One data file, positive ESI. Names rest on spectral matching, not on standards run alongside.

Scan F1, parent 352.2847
90.0550 100 C3H8NO2+
74.0967 52
95.0855 21 C7H11+
81.0700 21 C6H9+
67.0546 14 C5H7+
109.1012 13 C8H13+
57.0704 12 C4H9+
352.2847 8 C21H38NO3+ precursor
121.1012 8
69.0702 7 C5H9+
88.1121 7
107.0855 7 C8H11+
123.1168 7 C9H15+
83.0857 6 C6H11+
135.1168 6 C10H15+
93.0700 6 C7H9+
71.0858 6 C5H11+
237.1306 6
133.1011 5 C10H13+
97.1012 5 C7H13+
79.0543 4 C6H7+
55.0547 4 C4H7+
263.2361 4 C18H31O+
119.0856 4 C9H11+
Result: [M+H]+ of C21H37NO3. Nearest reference: FA 18:2 amide of alanine; the fit is partial. Double-bond position and branching are not determined. Elutes at 5.0 min.

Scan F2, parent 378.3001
378.3010 100 C23H40NO3+ precursor
360.2902 48 C23H38NO2+
72.0810 34 C4H10N+
118.0862 31 C5H12NO2+
208.2059 18 C14H26N+
81.0700 17 C6H9+
97.1012 15 C7H13+
95.0855 14 C7H11+
109.1012 11 C8H13+
125.0961 11 C8H13O+
83.0856 11 C6H11+
67.0546 10 C5H7+
107.0855 10 C8H11+
71.0858 9 C5H11+
69.0702 9 C5H9+
234.1855 8 C15H24NO+
55.0547 8 C4H7+
342.2794 7 C23H36NO+
93.0699 7 C7H9+
332.2937 6 C22H38NO+
121.1010 6
206.1900 6 C14H24N+
123.1169 6 C9H15+
170.1172 5 C9H16NO2+
135.1167 5 C10H15+
57.0703 5 C4H9+
138.1275 5 C9H16N+
150.1275 5 C10H16N+
262.2159 5 C17H28NO+
361.2940 5
79.0544 5 C6H7+
99.0802 4 C6H11O+
135.0803 4 C9H11O+
133.1014 4 C10H13+
189.1125 4
149.1327 3 C11H17+
Result: FA 18:3 amide of valine, C23H39NO3, [M+H]+ (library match). Double-bond position and branching are not determined. Elutes at 5.0 min.

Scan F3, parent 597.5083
97.1012 100 C7H13+
83.0856 99 C6H11+
95.0855 90 C7H11+
81.0700 87 C6H9+
69.0702 86 C5H9+
281.2471 73 C18H33O2+
299.2573 60 C18H35O3+
263.2367 60 C18H31O+
245.2261 59 C18H29+
109.1012 58 C8H13+
57.0703 50 C4H9+
111.1168 48 C8H15+
71.0858 47 C5H11+
67.0545 41 C5H7+
133.1011 40 C10H13+
123.1167 36 C9H15+
161.1325 33 C12H17+
55.0547 33 C4H7+
121.1011 33
147.1168 30 C11H15+
107.0855 28 C8H11+
135.1168 28 C10H15+
119.0855 27 C9H11+
93.0699 25 C7H9+
141.1273 23 C9H17O+
155.1430 23 C10H19O+
149.1325 23 C11H17+
175.1482 22 C13H19+
151.1118 21 C10H15O+
137.1325 21 C10H17+
179.1429 20 C12H19O+
165.1275 19 C11H17O+
137.0962 19 C9H13O+
163.1481 17 C12H19+
447.3477 17
85.1012 17 C6H13+
Result: The ion is C36H69O6+. Confidence 0.99. Elutes at 5.0 min.

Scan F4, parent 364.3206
88.1121 100 C5H14N+
266.2475 49 C17H32NO+
364.3207 34 C23H42NO2+ precursor
71.0858 30 C5H11+
99.0805 15 C6H11O+
95.0854 12 C7H11+
81.0700 12 C6H9+
248.2009 9 C16H26NO+
69.0701 8 C5H9+
109.1011 7 C8H13+
107.0855 7 C8H11+
179.1429 7 C12H19O+
121.1011 7
93.0699 7 C7H9+
83.0858 7 C6H11+
135.1169 7 C10H15+
67.0546 7 C5H7+
57.0704 6 C4H9+
161.1321 6 C12H17+
97.1012 6 C7H13+
79.0544 5 C6H7+
105.0697 5 C8H9+
259.2051 4
119.0859 4 C9H11+
125.0962 4 C8H13O+
346.3147 4
267.2504 4
133.1011 4 C10H13+
104.0706 4 C4H10NO2+
Result: The ion is C23H42NO2+. Confidence 0.97. Elutes at 5.0 min.

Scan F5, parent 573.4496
81.0700 100 C6H9+
95.0855 98 C7H11+
67.0545 81 C5H7+
93.0699 61 C7H9+
109.1012 52 C8H13+
107.0855 50 C8H11+
121.1012 47
277.2157 45 C18H29O2+
97.1012 43 C7H13+
119.0855 40 C9H11+
71.0858 40 C5H11+
79.0544 39 C6H7+
83.0856 38 C6H11+
69.0702 36 C5H9+
135.1168 36 C10H15+
105.0699 35 C8H9+
125.0961 34 C8H13O+
133.1011 34 C10H13+
131.0855 32 C10H11+
147.1169 32 C11H15+
161.1325 31 C12H17+
55.0547 30 C4H7+
149.1324 29 C11H17+
99.0804 27 C6H11O+
145.1011 26 C11H13+
555.4443 25
387.3256 25 C26H43O2+
91.0542 25 C7H7+
189.1123 22 C9H17O4+
123.1167 21 C9H15+
159.1169 21 C12H15+
173.1328 21 C13H17+
151.1117 20 C10H15O+
261.2214 19 C18H29O+
447.3478 17 C28H47O4+
175.1479 17 C13H19+
Result: C36H61O5+ fits the precursor and fragments; [M+H]+ of C36H60O5. Structure not assigned. Elutes at 5.0 min.

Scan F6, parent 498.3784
170.1175 100 C9H16NO2+
265.2523 68 C18H33O+
462.3577 66 C28H48NO4+
216.1232 51 C10H18NO4+
125.0961 51 C8H13O+
97.1012 49 C7H13+
107.0855 39 C8H11+
189.1122 37 C9H17O4+
153.0911 37 C9H13O2+
83.0856 34 C6H11+
81.0700 32 C6H9+
135.0804 32 C9H11O+
95.0855 32 C7H11+
198.1125 32 C10H16NO3+
109.1012 32 C8H13+
480.3687 31 C28H50NO5+
67.0545 24 C5H7+
69.0702 22 C5H9+
121.1012 21
135.1168 19 C10H15+
180.1018 19 C10H14NO2+
152.1069 18 C9H14NO+
247.2418 17 C18H31+
142.1227 17 C8H16NO+
55.0547 15 C4H7+
283.2624 14 C18H35O2+
93.0699 14 C7H9+
71.0858 14 C5H11+
57.0703 13 C4H9+
79.0543 12 C6H7+
111.1168 12 C8H15+
124.1121 11 C8H14N+
149.1324 11 C11H17+
181.0862 11 C10H13O3+
171.1016 10 C9H15O3+
123.1169 10 C9H15+
Result: Likely formula C28H51NO6 ([M+H]+, ion C28H52NO6+). Confidence 0.92. Elutes at 5.0 min.
Candidates for C28H51NO6 [M+H]+, with the chance of each: CCCCCCC=CCCCCCCCC(=O)OC(CO)COC(=O)CCCCCCCC(N)=O (in silico) (0.09); CCCCCCC=CCCCCCCCC(=O)OCC(O)COC(=O)CCCCCCCC(N)=O (in silico) (0.04); not listed (0.87)

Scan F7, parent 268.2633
268.2631 100 C17H34NO+ precursor
58.0292 31 C2H4NO+
83.0856 31 C6H11+
69.0702 27 C5H9+
57.0703 24 C4H9+
81.0700 23 C6H9+
95.0855 23 C7H11+
97.1012 23 C7H13+
155.1066 21
114.0913 20 C6H12NO+
71.0858 19 C5H11+
128.1070 18 C7H14NO+
135.1169 15 C10H15+
100.0757 15 C5H10NO+
121.1012 14
109.1012 14 C8H13+
67.0546 13 C5H7+
85.1013 13 C6H13+
55.0547 11 C4H7+
107.0855 11 C8H11+
142.1228 10 C8H16NO+
93.0699 10 C7H9+
149.1326 9
125.0961 9 C8H13O+
123.1167 8 C9H15+
97.0649 8 C6H9O+
111.1169 8 C8H15+
141.0908 8
156.1384 8 C9H18NO+
111.0804 7 C7H11O+
251.2005 7
219.2111 6 C16H27+
163.1480 5
99.0806 5 C6H11O+
233.2258 5 C17H29+
223.2058 5 C15H27O+
Result: The ion is C17H34NO+. Confidence 1.00. Elutes at 5.0 min.

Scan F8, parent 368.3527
100.0757 100 C5H10NO+
88.1122 40 C5H14N+
350.3422 33 C23H44NO+
72.0447 20 C3H6NO+
71.0858 19 C5H11+
95.0856 16 C7H11+
81.0700 12 C6H9+
69.0702 12 C5H9+
109.1013 11 C8H13+
83.0857 9 C6H11+
118.0861 9 C5H12NO2+
99.0804 8 C6H11O+
67.0547 8 C5H7+
336.2887 7
97.1013 7 C7H13+
55.0547 6 C4H7+
101.0598 5 C5H9O2+
57.0704 5 C4H9+
125.0963 5 C8H13O+
121.1012 5
123.1168 5 C9H15+
93.0700 5 C7H9+
86.0967 5 C5H12N+
107.0857 4 C8H11+
135.1170 4 C10H15+
Result: Best ion formula, uncertain: C23H46NO2+. Confidence 0.75. Elutes at 5.1 min.

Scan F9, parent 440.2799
440.2796 100 C27H38NO4+ precursor
394.2730 16 C26H36NO2+
95.0855 9 C7H11+
154.1227 9 C9H16NO+
298.1795 9 C19H24NO2+
242.1174 8 C15H16NO2+
81.0700 8 C6H9+
324.1955 8 C21H26NO2+
370.2016 7 C22H28NO4+
69.0702 6 C5H9+
422.2698 6 C27H36NO3+
67.0546 5 C5H7+
83.0857 5 C6H11+
109.1012 5 C8H13+
408.3104 5
93.0699 5 C7H9+
91.0542 4 C7H7+
97.1012 4 C7H13+
71.0858 4 C5H11+
121.1012 4
55.0548 4 C4H7+
107.0855 3 C8H11+
99.0804 3 C6H11O+
252.1747 3 C18H22N+
57.0703 3 C4H9+
125.0961 3 C8H13O+
176.1432 3 C12H18N+
139.1117 3 C9H15O+
292.2276 3 C18H30NO2+
312.1952 3 C20H26NO2+
238.2165 3 C15H28NO+
119.0856 2 C9H11+
79.0544 2 C6H7+
228.1021 2 C14H14NO2+
268.2263 2 C16H30NO2+
105.0700 2 C8H9+
Result: Best ion formula, uncertain: C27H38NO4+. Confidence 0.71. Elutes at 5.1 min.

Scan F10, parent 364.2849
248.2009 100 C16H26NO+
71.0858 54 C5H11+
88.1122 42 C5H14N+
266.2112 29 C16H28NO2+
364.2844 28 C22H38NO3+ precursor
99.0805 25 C6H11O+
170.1176 21 C9H16NO2+
346.2744 15 C22H36NO2+
240.1959 14 C14H26NO2+
136.1122 14 C9H14N+
192.1384 8 C12H18NO+
249.2040 6
124.1121 5 C8H14N+
81.0700 5 C6H9+
107.0855 4 C8H11+
Result: The ion is C22H38NO3+. Confidence 0.97. Elutes at 5.1 min.

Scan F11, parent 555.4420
555.4420 100 C36H59O4+ precursor
95.0855 61 C7H11+
81.0700 50 C6H9+
67.0546 39 C5H7+
93.0699 30 C7H9+
109.1013 30 C8H13+
131.0856 30 C10H11+
145.1011 28 C11H13+
121.1011 26
69.0702 26 C5H9+
119.0855 24 C9H11+
107.0854 23 C8H11+
187.1480 23 C14H19+
173.1324 23 C13H17+
105.0699 21 C8H9+
97.1011 21 C7H13+
159.1168 19 C12H15+
83.0857 19 C6H11+
133.1012 17 C10H13+
147.1170 17 C11H15+
161.1324 16 C12H17+
135.1168 16 C10H15+
55.0547 15 C4H7+
79.0544 14 C6H7+
117.0699 13 C9H9+
123.1170 13 C9H15+
277.2162 13 C18H29O2+
143.0855 13 C11H11+
125.0961 12 C8H13O+
149.1327 12 C11H17+
91.0542 12 C7H7+
201.1644 12 C15H21+
157.1011 12 C12H13+
185.1327 11 C14H17+
193.1230 11 C12H17O2+
71.0859 10 C5H11+
Result: The ion is C36H59O4+. Confidence 0.97. Elutes at 5.1 min.

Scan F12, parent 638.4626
97.1012 100 C7H13+
125.0962 98 C8H13O+
81.0700 88 C6H9+
293.2106 84 C18H29O3+
67.0546 84 C5H7+
107.0855 64 C8H11+
95.0855 63 C7H11+
403.2483 58
93.0699 57 C7H9+
79.0544 57 C6H7+
385.2375 56
109.1012 53 C8H13+
83.0856 51 C6H11+
71.0858 51 C5H11+
55.0547 48 C4H7+
189.1122 47 C9H17O4+
291.1953 45 C18H27O3+
99.0804 45 C6H11O+
153.0910 42 C9H13O2+
585.4159 38 C36H57O6+
151.1118 38 C10H15O+
277.2158 37 C18H29O2+
105.0699 37 C8H9+
91.0542 35 C7H7+
131.0856 34 C10H11+
215.1435 33 C15H19O+
69.0702 32 C5H9+
119.0856 30 C9H11+
117.0698 27 C9H9+
133.1013 27 C10H13+
121.1012 26
145.1013 26 C11H13+
367.2268 25
107.0491 24 C7H7O+
95.0491 24 C6H7O+
135.0804 24 C9H11O+
Result: Likely formula C36H60O8 ([M+NH4]+, ion C36H64NO8+). Confidence 0.92. Elutes at 5.1 min.

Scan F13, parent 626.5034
81.0701 100 C6H9+
95.0856 96 C7H11+
67.0546 72 C5H7+
277.2159 72 C18H29O2+
109.1013 52 C8H13+
279.2315 45 C18H31O2+
93.0699 43 C7H9+
121.1012 40
107.0856 38 C8H11+
135.1169 36 C10H15+
97.1012 33 C7H13+
79.0544 31 C6H7+
295.2265 31 C18H31O3+
69.0702 31 C5H9+
125.0961 30 C8H13O+
83.0857 29 C6H11+
149.1326 28 C11H17+
133.1012 27 C10H13+
261.2209 27 C18H29O+
123.1168 25 C9H15+
119.0856 25 C9H11+
71.0858 25 C5H11+
151.1119 25 C10H15O+
99.0805 25 C6H11O+
161.1326 24 C12H17+
147.1169 24 C11H15+
189.1123 23 C9H17O4+
105.0700 21 C8H9+
55.0547 19 C4H7+
131.0856 18 C10H11+
173.1328 18 C13H17+
159.1169 17 C12H15+
91.0542 16 C7H7+
293.2110 16 C18H29O3+
137.1326 16 C10H17+
145.1012 15 C11H13+
Result: Likely formula C36H64O7 ([M+NH4]+, ion C36H68NO7+). Confidence 0.94. Elutes at 5.1 min.

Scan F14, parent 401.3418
401.3417 100 C27H45O2+ precursor
105.0698 42 C8H9+
81.0700 36 C6H9+
95.0855 29 C7H11+
119.0855 27 C9H11+
67.0545 27 C5H7+
161.1324 25 C12H17+
69.0702 24 C5H9+
100.0756 22
147.1168 19 C11H15+
175.1482 18 C13H19+
133.1011 18 C10H13+
93.0699 17 C7H9+
109.1012 15 C8H13+
83.0856 14 C6H11+
91.0542 13 C7H7+
55.0547 13 C4H7+
107.0855 12 C8H11+
131.0855 12 C10H11+
97.1011 11 C7H13+
123.1168 10 C9H15+
121.1011 10
135.1168 10 C10H15+
122.0965 9
189.1638 9 C14H21+
79.0544 9 C6H7+
145.1011 9 C11H13+
57.0703 8 C4H9+
71.0858 8 C5H11+
149.1325 8 C11H17+
187.1480 8 C14H19+
173.1325 7 C13H17+
160.0758 6
259.2411 6 C19H31+
159.1172 6 C12H15+
291.2318 6 C19H31O2+
Result: The ion is C27H45O2+. Confidence 0.98. Elutes at 5.1 min.

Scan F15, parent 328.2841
90.0550 100 C3H8NO2+
95.0855 11 C7H11+
71.0858 10 C5H11+
57.0703 10 C4H9+
81.0700 8 C6H9+
109.1012 6 C8H13+
62.0604 6
83.0856 6 C6H11+
67.0546 5 C5H7+
85.1013 5 C6H13+
69.0702 4 C5H9+
97.1013 4 C7H13+
Result: [M+H]+ of C19H37NO3. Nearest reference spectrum Ala-C16:0, CCCCCCCCCCCCCCCC(=O)NC(C)C(=O)O; the fit is partial, so an isomer is as likely. Chain isomers are possible. Elutes at 5.2 min.

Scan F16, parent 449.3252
71.0858 100 C5H11+
413.3040 85 C27H41O3+
449.3233 76 C27H45O5+ precursor
95.0856 69 C7H11+
81.0700 67 C6H9+
99.0805 65 C6H11O+
67.0546 56 C5H7+
107.0854 47 C8H11+
109.1012 47 C8H13+
93.0700 44 C7H9+
161.1327 43 C12H17+
105.0698 40 C8H9+
69.0702 38 C5H9+
121.1013 36
431.3177 35 C27H43O4+
154.1226 34
83.0857 33 C6H11+
55.0547 32 C4H7+
79.0543 30 C6H7+
57.0703 30 C4H9+
131.0859 30 C10H11+
119.0857 29 C9H11+
220.2059 29
395.2947 29 C27H39O2+
430.3333 29
187.1479 28 C14H19+
385.3099 25 C26H41O2+
97.1012 25 C7H13+
277.2160 24 C18H29O2+
151.1118 22 C10H15O+
292.2271 22
125.0961 22 C8H13O+
155.1064 21 C9H15O2+
145.1011 20 C11H13+
432.3508 20
287.2363 20 C20H31O+
Result: The ion is C27H45O5+. Confidence 0.99. Elutes at 5.2 min.

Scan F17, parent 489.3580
179.1431 100 C12H19O+
277.2159 83 C18H29O2+
81.0700 65 C6H9+
93.0699 59 C7H9+
95.0856 51 C7H11+
135.1169 50 C10H15+
67.0546 44 C5H7+
121.1012 42
107.0856 41 C8H11+
71.0858 40 C5H11+
79.0544 34 C6H7+
247.1303 32
105.0700 32 C8H9+
109.1013 32 C8H13+
149.1326 28 C11H17+
161.1325 27 C12H17+
69.0702 27 C5H9+
99.0805 27 C6H11O+
151.1120 26 C10H15O+
119.0856 25 C9H11+
133.1013 25 C10H13+
91.0543 23 C7H7+
147.1170 23 C11H15+
83.0857 22 C6H11+
471.3489 20 C30H47O4+
55.0547 18 C4H7+
131.0856 16 C10H11+
97.1013 16 C7H13+
125.0961 15 C8H13O+
177.1279 14 C12H17O+
453.3380 14 C30H45O3+
117.0699 13 C9H9+
97.0648 13 C6H9O+
163.1118 13 C11H15O+
145.1015 11 C11H13+
159.1169 11 C12H15+
Result: The ion is C30H49O5+. Confidence 1.00. Elutes at 5.2 min.

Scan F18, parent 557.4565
557.4589 100 C36H61O4+ precursor
95.0855 57 C7H11+
81.0700 53 C6H9+
67.0546 40 C5H7+
119.0856 33 C9H11+
69.0702 27 C5H9+
109.1012 27 C8H13+
105.0700 26 C8H9+
93.0699 25 C7H9+
121.1011 25
107.0855 22 C8H11+
83.0857 21 C6H11+
133.1013 20 C10H13+
55.0547 19 C4H7+
145.1013 18 C11H13+
97.1013 18 C7H13+
147.1169 18 C11H15+
131.0856 18 C10H11+
161.1326 17 C12H17+
135.1169 17 C10H15+
277.2168 15 C18H29O2+
91.0543 15 C7H7+
123.1168 14 C9H15+
175.1483 14 C13H19+
79.0544 14 C6H7+
57.0704 13 C4H9+
159.1174 13 C12H15+
173.1327 12 C13H17+
187.1480 11 C14H19+
59.0608 10
149.1326 10 C11H17+
71.0858 10 C5H11+
447.3449 10 C28H47O4+
201.1640 9 C15H21+
189.1646 9 C14H21+
117.0697 9 C9H9+
Result: The ion is C36H61O4+. Confidence 1.00. Elutes at 5.3 min.

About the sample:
Source given for the study: environmental samples
Acquired on: Q Exactive
Preparation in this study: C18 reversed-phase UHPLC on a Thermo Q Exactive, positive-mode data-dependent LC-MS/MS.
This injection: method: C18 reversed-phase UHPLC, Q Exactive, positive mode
Data set: EMP 500 Metabolomics
Tags: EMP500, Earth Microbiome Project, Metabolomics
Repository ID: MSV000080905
